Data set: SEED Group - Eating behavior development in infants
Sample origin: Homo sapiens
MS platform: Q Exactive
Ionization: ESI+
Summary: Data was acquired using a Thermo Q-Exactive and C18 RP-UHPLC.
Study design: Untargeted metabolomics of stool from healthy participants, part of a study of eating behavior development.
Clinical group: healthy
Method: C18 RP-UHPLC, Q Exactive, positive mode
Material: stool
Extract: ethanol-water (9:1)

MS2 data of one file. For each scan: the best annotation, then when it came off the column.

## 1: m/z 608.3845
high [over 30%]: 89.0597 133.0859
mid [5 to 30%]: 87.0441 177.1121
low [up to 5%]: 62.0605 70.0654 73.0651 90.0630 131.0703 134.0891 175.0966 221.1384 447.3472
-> [M+NH4]+ of C26H54O14. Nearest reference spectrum HO-PEG13-OH, OCCOCCOCCOCCOCCOCCOCCOCCOCCOCCOCCOCCOCCO; the fit is partial, so an isomer is as likely. Eluted at 2.9 min.
Peak formulas, by exact mass: 221.1384 = C10H21O5+; 177.1121 = C8H17O4+; 89.0597 = C4H9O2+; 87.0441 = C4H7O2+; 73.0651 = C4H9O+

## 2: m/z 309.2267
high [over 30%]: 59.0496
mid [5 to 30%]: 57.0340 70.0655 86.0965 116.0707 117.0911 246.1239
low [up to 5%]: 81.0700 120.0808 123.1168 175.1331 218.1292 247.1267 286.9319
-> Ion C15H33O6+, likely [M+H]+ of C15H32O6; structure open. Likely class: Organooxygen compounds. (p = 0.95). Eluted at 3.4 min.
Ranked candidates for C15H32O6 [M+H]+: PPG (5), CC(O)COC(C)COC(C)COC(C)COC(C)CO (28%); CC(O)COCC(C)OC(C)COCC(C)OC(C)CO (8%); CC(O)COC(C)COCC(C)OCC(C)OCC(C)O (4%); OCCCOCCCOCCCOCCCOCCCO (3%); none of these (57%)
Peak formulas, by exact mass: 117.0911 = C6H13O2+; 59.0496 = C3H7O+; 57.0340 = C3H5O+

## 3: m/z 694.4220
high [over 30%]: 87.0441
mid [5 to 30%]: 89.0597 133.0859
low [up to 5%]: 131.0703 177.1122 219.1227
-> Ion C30H64NO16+, likely [M+NH4]+ of C30H60O16; structure open. (p = 0.98). Eluted at 3.5 min.
Ranked candidates for C30H60O16 [M+NH4]+: CC(=O)OCCOCCOCCOCCOCCOCCOCCOCCOCCOCCOCCOCCOCCOCCO (in silico) (18%); none of these (82%)
Peak formulas, by exact mass: 131.0703 = C6H11O3+; 89.0597 = C4H9O2+; 87.0441 = C4H7O2+

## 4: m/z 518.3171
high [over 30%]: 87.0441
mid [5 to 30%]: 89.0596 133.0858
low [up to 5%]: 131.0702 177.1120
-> Ion C22H48NO12+, likely [M+NH4]+ of C22H44O12; structure open. (p = 1.00). Eluted at 3.1 min.
Ranked candidates for C22H44O12 [M+NH4]+: CC(=O)OCCOCCOCCOCCOCCOCCOCCOCCOCCOCCO (in silico) (21%); COC(=O)CCOCCOCCOCCOCCOCCOCCOCCOCCOCCO (3%); none of these (76%)
Peak formulas, by exact mass: 89.0596 = C4H9O2+; 87.0441 = C4H7O2+

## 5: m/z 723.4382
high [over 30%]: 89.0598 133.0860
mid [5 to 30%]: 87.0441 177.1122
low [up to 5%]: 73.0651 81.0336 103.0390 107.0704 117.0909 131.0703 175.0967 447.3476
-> [M+H]+ of C32H66O17: HO-PEG16-OH, OCCOCCOCCOCCOCCOCCOCCOCCOCCOCCOCCOCCOCCOCCOCCOCCO. (p = 0.94). Eluted at 3.3 min.
Ranked candidates for C32H66O17 [M+H]+: HO-PEG16-OH, OCCOCCOCCOCCOCCOCCOCCOCCOCCOCCOCCOCCOCCOCCOCCOCCO (94%); none of these (6%)
Peak formulas, by exact mass: 177.1122 = C8H17O4+ (*CCOCCOCCOCCO); 131.0703 = C6H11O3+; 89.0598 = C4H9O2+ (*CCOCCO); 87.0441 = C4H7O2+

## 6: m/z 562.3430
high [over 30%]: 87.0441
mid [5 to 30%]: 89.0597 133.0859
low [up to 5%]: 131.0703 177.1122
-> Ion C24H52NO13+, likely [M+NH4]+ of C24H48O13; structure open. (p = 1.00). Eluted at 3.2 min.
Ranked candidates for C24H48O13 [M+NH4]+: CC(=O)OCCOCCOCCOCCOCCOCCOCCOCCOCCOCCOCCO (in silico) (22%); none of these (78%)
Peak formulas, by exact mass: 89.0597 = C4H9O2+; 87.0441 = C4H7O2+

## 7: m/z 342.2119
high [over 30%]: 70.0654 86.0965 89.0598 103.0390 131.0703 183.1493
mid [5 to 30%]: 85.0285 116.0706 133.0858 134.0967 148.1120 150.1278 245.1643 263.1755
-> Ion formula C14H32NO8+; adduct and structure open. (p = 0.99). Eluted at 2.8 min.
Peak formulas, by exact mass: 150.1278 = C10H16N+; 131.0703 = C6H11O3+; 103.0390 = C4H7O3+; 89.0598 = C4H9O2+; 85.0285 = C4H5O2+

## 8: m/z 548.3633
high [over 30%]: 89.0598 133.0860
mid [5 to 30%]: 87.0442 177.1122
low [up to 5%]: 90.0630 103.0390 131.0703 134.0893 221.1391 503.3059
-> Ion C24H54NO12+, likely [M+NH4]+ of C24H50O12; structure open. Likely class: Organooxygen compounds. (p = 0.95). Eluted at 2.8 min.
Ranked candidates for C24H50O12 [M+NH4]+: CCOCCOCCOCCOCCOCCOCCOCCOCCOCCOCCOCCO (in silico) (13%); none of these (87%)
Peak formulas, by exact mass: 503.3059 = C22H47O12+ (C2H7N lost); 177.1122 = C8H17O4+; 89.0598 = C4H9O2+; 87.0442 = C4H7O2+

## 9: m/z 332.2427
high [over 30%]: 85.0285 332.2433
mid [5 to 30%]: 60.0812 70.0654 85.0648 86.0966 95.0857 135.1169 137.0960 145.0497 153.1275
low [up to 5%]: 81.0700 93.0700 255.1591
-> CAR 10:0;O, C17H33NO5, [M+H]+; acylcarnitine by its class-specific fragments. Only the carbons, unsaturation and extra oxygens of the chain are known. Eluted at 4.1 min.
Peak formulas, by exact mass: 332.2433 = C17H34NO5+ precursor; 255.1591 = C14H23O4+ (C3H11NO lost); 153.1275 = C10H17O+; 145.0497 = C6H9O4+; 137.0960 = C9H13O+; 135.1169 = C10H15+; 95.0857 = C7H11+; 93.0700 = C7H9+; 86.0966 = C5H12N+; 85.0648 = C5H9O+; 85.0285 = C4H5O2+; 81.0700 = C6H9+; 70.0654 = C4H8N+; 60.0812 = C3H10N+

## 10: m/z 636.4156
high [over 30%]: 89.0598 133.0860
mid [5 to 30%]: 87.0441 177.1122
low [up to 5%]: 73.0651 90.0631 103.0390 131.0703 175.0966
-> Ion C28H62NO14+, likely [M+NH4]+ of C28H58O14; structure open. (p = 0.94). Eluted at 3.0 min.
Ranked candidates for C28H58O14 [M+NH4]+: CCOCCOCCOCCOCCOCCOCCOCCOCCOCCOCCOCCOCCOCCO (19%); OCCOCCOCCOCCOCCOCCOCCCCOCCOCCOCCOCCOCCOCCO (in silico) (13%); none of these (68%)
Peak formulas, by exact mass: 177.1122 = C8H17O4+; 131.0703 = C6H11O3+; 103.0390 = C4H7O3+; 89.0598 = C4H9O2+; 87.0441 = C4H7O2+

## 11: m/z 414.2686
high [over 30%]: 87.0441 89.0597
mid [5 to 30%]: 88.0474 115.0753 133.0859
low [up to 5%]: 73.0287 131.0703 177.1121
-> Ion C18H40NO9+, likely [M+NH4]+ of C18H36O9; structure open. (p = 0.95). Eluted at 2.9 min.
Ranked candidates for C18H36O9 [M+NH4]+: C=COCCOCCOCCOCCOCCOCCOCCOCCO (46%); CCCC(=O)OCCOCCOCCOCCOCCOCCOCCO (5%); 1,4,7,10,13,16,19,22,25-nonaoxacycloheptacosane, C1COCCOCCOCCOCCOCCOCCOCCOCCO1 (3%); none of these (46%)
Peak formulas, by exact mass: 115.0753 = C6H11O2+; 89.0597 = C4H9O2+; 87.0441 = C4H7O2+

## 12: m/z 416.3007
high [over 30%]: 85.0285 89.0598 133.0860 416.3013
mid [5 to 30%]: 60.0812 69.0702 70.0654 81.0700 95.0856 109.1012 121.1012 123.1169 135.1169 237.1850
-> acylcarnitine; CAR 15:1;O2; C22H41NO6; [M+H]+. Eluted at 3.9 min.
Peak formulas, by exact mass: 416.3013 = C22H42NO6+ precursor; 237.1850 = C15H25O2+; 135.1169 = C10H15+; 123.1169 = C9H15+; 121.1012 = C9H13+; 109.1012 = C8H13+; 95.0856 = C7H11+; 85.0285 = C4H5O2+; 81.0700 = C6H9+; 70.0654 = C4H8N+; 69.0702 = C5H9+; 60.0812 = C3H10N+

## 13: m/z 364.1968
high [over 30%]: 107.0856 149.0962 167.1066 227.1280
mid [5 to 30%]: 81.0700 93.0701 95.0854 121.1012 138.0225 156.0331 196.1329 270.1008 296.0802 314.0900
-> Ion C16H30NO8+, likely [M+NH4]+ of C16H26O8; structure open. (p = 0.94). Eluted at 4.1 min.
Peak formulas, by exact mass: 227.1280 = C12H19O4+; 196.1329 = C11H18NO2+; 167.1066 = C10H15O2+; 149.0962 = C10H13O+; 121.1012 = C9H13+; 107.0856 = C8H11+; 95.0854 = C7H11+; 93.0701 = C7H9+; 81.0700 = C6H9+

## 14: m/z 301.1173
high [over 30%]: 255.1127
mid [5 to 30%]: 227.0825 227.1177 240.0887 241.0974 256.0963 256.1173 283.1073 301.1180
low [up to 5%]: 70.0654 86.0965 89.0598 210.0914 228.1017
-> Ion formula C16H17N2O4+; adduct and structure open. (p = 1.00). Eluted at 3.2 min.
Peak formulas, by exact mass: 301.1180 = C16H17N2O4+ precursor; 283.1073 = C16H15N2O3+ (H2O lost); 256.0963 = C15H14NO3+ (CH3NO lost); 255.1127 = C15H15N2O2+ (CH2O2 lost); 241.0974 = C14H13N2O2+ (C2H4O2 lost); 227.1177 = C14H15N2O+ (C2H2O3 lost); 227.0825 = C13H11N2O2+ (C3H6O2 lost); 210.0914 = C14H12NO+ (C2H5NO3 lost); 70.0654 = C4H8N+

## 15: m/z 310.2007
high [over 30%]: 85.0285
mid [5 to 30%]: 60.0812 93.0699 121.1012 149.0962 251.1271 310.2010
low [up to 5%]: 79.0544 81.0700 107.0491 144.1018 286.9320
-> Level 3: CAR 10:3 | C17H27NO4 | [M+H]+. Eluted at 4.1 min.
Peak formulas, by exact mass: 310.2010 = C17H28NO4+ precursor; 251.1271 = C14H19O4+ (C3H9N lost); 149.0962 = C10H13O+; 121.1012 = C9H13+; 93.0699 = C7H9+; 85.0285 = C4H5O2+; 79.0544 = C6H7+; 60.0812 = C3H10N+

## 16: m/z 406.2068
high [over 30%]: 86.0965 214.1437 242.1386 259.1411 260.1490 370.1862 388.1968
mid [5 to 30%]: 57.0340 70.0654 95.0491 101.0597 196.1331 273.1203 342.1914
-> Ion C18H32NO9+, likely [M+H]+ of C18H31NO9; structure open. (p = 0.94). Eluted at 3.0 min.
Peak formulas, by exact mass: 388.1968 = C18H30NO8+ (H2O lost); 370.1862 = C18H28NO7+ (2 H2O lost); 342.1914 = C17H28NO6+ (CH2O2 + H2O lost); 273.1203 = C12H19NO6+•; 260.1490 = C12H22NO5+; 242.1386 = C12H20NO4+; 214.1437 = C11H20NO3+; 196.1331 = C11H18NO2+; 101.0597 = C5H9O2+; 95.0491 = C6H7O+; 86.0965 = C5H12N+; 70.0654 = C4H8N+; 57.0340 = C3H5O+

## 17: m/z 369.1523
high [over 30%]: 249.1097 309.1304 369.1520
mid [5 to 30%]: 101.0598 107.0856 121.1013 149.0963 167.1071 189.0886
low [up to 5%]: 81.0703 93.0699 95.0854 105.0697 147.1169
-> Ion C16H26NaO8+, likely [M+Na]+ of C16H26O8; structure open. (p = 0.96). Eluted at 4.1 min.
Peak formulas, by exact mass: 369.1520 = C16H26NaO8+ precursor; 309.1304 = C14H22NaO6+ (C2H4O2 lost); 249.1097 = C12H18NaO4+; 189.0886 = C10H14NaO2+; 167.1071 = C10H15O2+; 149.0963 = C10H13O+; 147.1169 = C11H15+; 121.1013 = C9H13+; 107.0856 = C8H11+; 105.0697 = C8H9+; 101.0598 = C5H9O2+; 95.0854 = C7H11+; 93.0699 = C7H9+; 81.0703 = C6H9+

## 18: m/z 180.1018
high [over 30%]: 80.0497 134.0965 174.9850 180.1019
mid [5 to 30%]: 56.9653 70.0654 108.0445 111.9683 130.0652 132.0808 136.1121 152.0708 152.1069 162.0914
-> Ion formula C10H14NO2+; adduct and structure open. (p = 0.98). Eluted at 3.1 min.
Peak formulas, by exact mass: 180.1019 = C10H14NO2+ precursor; 162.0914 = C10H12NO+ (H2O lost); 152.1069 = C9H14NO+ (CO lost); 152.0708 = C8H10NO2+ (C2H4 lost); 136.1121 = C9H14N+ (CO2 lost); 134.0965 = C9H12N+ (CH2O2 lost); 132.0808 = C9H10N+ (CH4O2 lost); 130.0652 = C9H8N+ (CH6O2 lost); 108.0445 = C6H6NO+ (C4H8O lost); 80.0497 = C5H6N+; 70.0654 = C4H8N+

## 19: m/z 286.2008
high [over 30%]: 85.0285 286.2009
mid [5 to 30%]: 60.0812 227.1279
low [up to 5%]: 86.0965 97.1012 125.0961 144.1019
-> Ion formula C15H28NO4+; adduct and structure open. (p = 1.00). Eluted at 3.5 min.
Peak formulas, by exact mass: 286.2009 = C15H28NO4+ precursor; 227.1279 = C12H19O4+ (C3H9N lost); 97.1012 = C7H13+; 85.0285 = C4H5O2+; 60.0812 = C3H10N+

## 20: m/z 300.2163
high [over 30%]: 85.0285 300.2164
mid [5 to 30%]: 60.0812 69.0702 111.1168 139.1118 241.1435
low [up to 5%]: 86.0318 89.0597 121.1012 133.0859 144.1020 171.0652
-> Fragments are those of a acylcarnitine. Mass fits CAR 9:1, C16H29NO4, as [M+H]+. Eluted at 3.9 min.
Peak formulas, by exact mass: 300.2164 = C16H30NO4+ precursor; 241.1435 = C13H21O4+ (C3H9N lost); 139.1118 = C9H15O+; 111.1168 = C8H15+; 85.0285 = C4H5O2+; 69.0702 = C5H9+; 60.0812 = C3H10N+

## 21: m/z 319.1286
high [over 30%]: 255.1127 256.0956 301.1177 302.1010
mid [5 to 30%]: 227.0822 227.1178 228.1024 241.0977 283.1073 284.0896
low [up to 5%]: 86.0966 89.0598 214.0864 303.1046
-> Ion C16H19N2O5+, likely [M+H]+ of C16H18N2O5; structure open. (p = 0.89). Eluted at 3.2 min.
Ranked candidates for C16H18N2O5 [M+H]+: C=CC1=C(C)C(=O)NC1=CC1(O)NC(=O)C(CCC(=O)O)=C1C (16%); C=CC1=C(C)C(=O)NC1(O)C=C1NC(=O)C(CCC(=O)O)=C1C (15%); C=CC1=C(C)C(O)(C=C2NC(=O)C(CCC(=O)O)=C2C)NC1=O (12%); C=CC1=C(C)C(=CC2(O)NC(=O)C(CCC(=O)O)=C2C)NC1=O (12%); none of these (45%)
Peak formulas, by exact mass: 302.1010 = C16H16NO5+ (NH3 lost); 301.1177 = C16H17N2O4+ (H2O lost); 283.1073 = C16H15N2O3+ (2 H2O lost); 256.0956 = C15H14NO3+ (CH5NO2 lost); 255.1127 = C15H15N2O2+ (CH2O2 + H2O lost); 241.0977 = C14H13N2O2+ (C2H6O3 lost); 228.1024 = C14H14NO2+ (C2H5NO3 lost); 227.1178 = C14H15N2O+ (C2H4O4 lost); 227.0822 = C13H11N2O2+ (C3H8O3 lost); 214.0864 = C13H12NO2+; 89.0598 = C4H9O2+; 86.0966 = C5H12N+

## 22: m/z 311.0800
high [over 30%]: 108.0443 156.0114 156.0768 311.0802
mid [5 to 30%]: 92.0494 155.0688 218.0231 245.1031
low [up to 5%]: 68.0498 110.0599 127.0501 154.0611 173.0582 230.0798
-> [M+H]+ of Sulfadimethoxine (C12H14N4O4S); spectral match. c1cc(S(=O)(=O)Nc2cc(OC)nc(OC)n2)ccc1N Could also be Sulfadoxine (COc1ncnc(NS(=O)(=O)c2ccc(N)cc2)c1OC). Eluted at 3.6 min.
Peak formulas, by exact mass: 311.0802 = C12H15N4O4S+ precursor; 245.1031 = C12H13N4O2+ (H2O2S lost); 218.0231 = C6H8N3O4S+ (C6H7N lost); 156.0768 = C6H10N3O2+; 156.0114 = C6H6NO2S+; 154.0611 = C6H8N3O2+; 127.0501 = C5H7N2O2+; 110.0599 = C6H8NO+; 108.0443 = C6H6NO+; 92.0494 = C6H6N+

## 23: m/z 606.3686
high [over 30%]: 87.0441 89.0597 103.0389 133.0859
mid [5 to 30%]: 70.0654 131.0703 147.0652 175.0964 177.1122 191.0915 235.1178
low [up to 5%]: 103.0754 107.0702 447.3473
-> Ion C26H56NO14+, likely [M+NH4]+ of C26H52O14; structure open. (p = 0.99). Eluted at 3.0 min.
Ranked candidates for C26H52O14 [M+NH4]+: CCOC(=O)COCCOCCOCCOCCOCCOCCOCCOCCOCCOCCOCCO (in silico) (11%); COC(=O)CCOCCOCCOCCOCCOCCOCCOCCOCCOCCOCCOCCO (6%); none of these (83%)
Peak formulas, by exact mass: 235.1178 = C10H19O6+; 191.0915 = C8H15O5+; 177.1122 = C8H17O4+; 175.0964 = C8H15O4+; 147.0652 = C6H11O4+; 131.0703 = C6H11O3+; 107.0702 = C4H11O3+; 103.0754 = C5H11O2+; 103.0389 = C4H7O3+; 89.0597 = C4H9O2+; 87.0441 = C4H7O2+

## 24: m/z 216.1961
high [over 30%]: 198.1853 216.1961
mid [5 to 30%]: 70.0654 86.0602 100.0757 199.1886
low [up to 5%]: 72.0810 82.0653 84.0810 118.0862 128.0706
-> Ion C12H26NO2+, likely [M+H]+ of C12H25NO2; structure open. (p = 0.97). Eluted at 3.6 min.
Peak formulas, by exact mass: 216.1961 = C12H26NO2+ precursor; 198.1853 = C12H24NO+ (H2O lost); 100.0757 = C5H10NO+; 86.0602 = C4H8NO+; 70.0654 = C4H8N+

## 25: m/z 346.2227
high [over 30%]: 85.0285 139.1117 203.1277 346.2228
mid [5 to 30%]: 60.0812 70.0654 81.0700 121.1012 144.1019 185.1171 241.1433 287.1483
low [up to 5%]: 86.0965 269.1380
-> Level 3: CAR 10:1;O2 | C17H31NO6 | [M+H]+. Eluted at 3.3 min.
Peak formulas, by exact mass: 346.2228 = C17H32NO6+ precursor; 287.1483 = C14H23O6+ (C3H9N lost); 269.1380 = C14H21O5+ (C3H11NO lost); 241.1433 = C13H21O4+; 203.1277 = C10H19O4+; 185.1171 = C10H17O3+; 144.1019 = C7H14NO2+; 139.1117 = C9H15O+; 121.1012 = C9H13+; 86.0965 = C5H12N+; 85.0285 = C4H5O2+; 81.0700 = C6H9+; 70.0654 = C4H8N+; 60.0812 = C3H10N+

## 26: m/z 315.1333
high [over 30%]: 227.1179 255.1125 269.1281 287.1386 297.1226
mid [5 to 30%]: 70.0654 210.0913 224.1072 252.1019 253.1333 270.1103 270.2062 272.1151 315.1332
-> Ion C17H19N2O4+, likely [M+H]+ of C17H18N2O4; structure open. (p = 0.95). Eluted at 3.6 min.
Ranked candidates for C17H18N2O4 [M+H]+: C=CC1=C(C)C(=O)NC1=Cc1[nH]c(C=O)c(CCC(=O)O)c1C (18%); C=CC1=C(C)C(=Cc2[nH]c(C=O)c(CCC(=O)O)c2C)NC1=O (9%); none of these (73%)
Peak formulas, by exact mass: 315.1332 = C17H19N2O4+ precursor; 297.1226 = C17H17N2O3+ (H2O lost); 287.1386 = C16H19N2O3+ (CO lost); 272.1151 = C15H16N2O3+•; 269.1281 = C16H17N2O2+ (CH2O2 lost); 255.1125 = C15H15N2O2+ (C2H4O2 lost); 253.1333 = C16H17N2O+ (CH2O3 lost); 252.1019 = C16H14NO2+ (CH5NO2 lost); 227.1179 = C14H15N2O+ (C3H4O3 lost); 224.1072 = C15H14NO+ (C2H5NO3 lost); 210.0913 = C14H12NO+; 70.0654 = C4H8N+

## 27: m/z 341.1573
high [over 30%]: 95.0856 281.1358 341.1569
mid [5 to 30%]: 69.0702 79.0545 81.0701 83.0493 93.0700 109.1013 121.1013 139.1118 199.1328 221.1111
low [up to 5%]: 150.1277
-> Ion C15H26NaO7+, likely [M+Na]+ of C15H26O7; structure open. (p = 0.98). Eluted at 3.9 min.
Peak formulas, by exact mass: 341.1569 = C15H26NaO7+ precursor; 281.1358 = C13H22NaO5+ (C2H4O2 lost); 199.1328 = C11H19O3+; 139.1118 = C9H15O+; 121.1013 = C9H13+; 109.1013 = C8H13+; 95.0856 = C7H11+; 93.0700 = C7H9+; 83.0493 = C5H7O+; 81.0701 = C6H9+; 79.0545 = C6H7+; 69.0702 = C5H9+

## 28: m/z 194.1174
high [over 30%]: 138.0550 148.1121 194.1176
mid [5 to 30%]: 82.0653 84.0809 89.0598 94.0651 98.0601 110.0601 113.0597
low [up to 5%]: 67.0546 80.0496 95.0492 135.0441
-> Ion formula C11H16NO2+; adduct and structure open. (p = 1.00). Eluted at 3.5 min.
Peak formulas, by exact mass: 194.1176 = C11H16NO2+ precursor; 148.1121 = C10H14N+ (CH2O2 lost); 138.0550 = C7H8NO2+ (C4H8 lost); 135.0441 = C8H7O2+ (C3H9N lost); 113.0597 = C6H9O2+ (C5H7N lost); 110.0601 = C6H8NO+ (C5H8O lost); 98.0601 = C5H8NO+ (C6H8O lost); 95.0492 = C6H7O+ (C5H9NO lost); 94.0651 = C6H8N+; 84.0809 = C5H10N+; 82.0653 = C5H8N+; 80.0496 = C5H6N+

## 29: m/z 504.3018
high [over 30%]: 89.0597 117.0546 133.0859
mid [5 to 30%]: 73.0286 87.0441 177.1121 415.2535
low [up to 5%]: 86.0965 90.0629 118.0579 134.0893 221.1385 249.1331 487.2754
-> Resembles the [M+NH4]+ spectrum of undecaethylene glycol (OCCOCCOCCOCCOCCOCCOCCOCCOCCOCCOCCO, m/z 520.3328); the precursor differs by -CH4. Ion C21H46NO12+, neutral C21H42O12. The scaffold is a hypothesis. Eluted at 2.9 min.
Peak formulas, by exact mass: 487.2754 = C21H43O12+ (NH3 lost); 221.1385 = C10H21O5+; 177.1121 = C8H17O4+; 117.0546 = C5H9O3+; 89.0597 = C4H9O2+; 87.0441 = C4H7O2+; 73.0286 = C3H5O2+
